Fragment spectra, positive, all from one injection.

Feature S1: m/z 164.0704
63.0216 (10, C5H3+ (loss of C4H7NO2)), 77.0398 (15, C6H5+ (loss of C3H5NO2)), 79.0522 (19, C6H7+ (loss of C3H3NO2)), 81.0699 (10, C6H9+ (loss of C3HNO2)), 89.0376 (100, C7H5+ (loss of C2H5NO2)), 90.0399 (7), 91.0554 (26, C7H7+ (loss of C2H3NO2)), 103.0532 (7, C8H7+ (loss of CH3NO2)), 105.0674 (6), 107.0475 (7, C7H7O+ (loss of C2H3NO)), 107.0855 (5), 117.0300 (21), 117.0684 (13), 135.0395 (8)
Interpretation: Ion formula C9H10NO2+; adduct and structure open. Eluted at 5.8 min.

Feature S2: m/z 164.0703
65.0382 (8, C5H5+ (loss of C4H5NO2)), 77.0372 (23, C6H5+ (loss of C3H5NO2)), 79.0537 (34, C6H7+ (loss of C3H3NO2)), 80.0637 (7), 81.0679 (8), 91.0536 (100, C7H7+ (loss of C2H3NO2)), 93.0682 (12, C7H9+ (loss of C2HNO2)), 103.0548 (29, C8H7+ (loss of CH3NO2)), 105.0694 (18, C8H9+ (loss of CHNO2)), 115.0534 (39), 117.0705 (58), 119.0869 (20), 131.0481 (15), 145.0655 (12)
Interpretation: Ion formula C9H10NO2+; adduct and structure open. Eluted at 8.4 min.

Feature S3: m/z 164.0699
77.0391 (30, C6H5+ (loss of C3H5NO2)), 79.0534 (44, C6H7+ (loss of C3H3NO2)), 81.0720 (10), 91.0548 (100, C7H7+ (loss of C2H3NO2)), 93.0714 (11, C7H9+ (loss of C2HNO2)), 103.0536 (47, C8H7+ (loss of CH3NO2)), 104.0599 (14), 105.0702 (32, C8H9+ (loss of CHNO2)), 115.0522 (29), 117.0699 (65), 118.0702 (10), 119.0856 (25), 131.0512 (21), 145.0629 (24)
Interpretation: Ion formula C9H10NO2+; adduct and structure open. Eluted at 8.4 min.

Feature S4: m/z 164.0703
65.0391 (8, C5H5+ (loss of C4H5NO2)), 77.0388 (21, C6H5+ (loss of C3H5NO2)), 79.0554 (25, C6H7+ (loss of C3H3NO2)), 91.0535 (100, C7H7+ (loss of C2H3NO2)), 93.0702 (8, C7H9+ (loss of C2HNO2)), 103.0530 (43, C8H7+ (loss of CH3NO2)), 105.0687 (28, C8H9+ (loss of CHNO2)), 115.0554 (19), 117.0692 (83), 118.0756 (15), 119.0845 (34), 131.0488 (8), 145.0662 (8), 149.0625 (9)
Interpretation: Ion formula C9H10NO2+; adduct and structure open. Eluted at 8.4 min.

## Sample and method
Organism or sample type: Eremophila gibbifolia
MS platform: micrOTOF-Q II
Phylogenetic clade: ag
Material: leaf extract
Setting: southeastern temperate
Title: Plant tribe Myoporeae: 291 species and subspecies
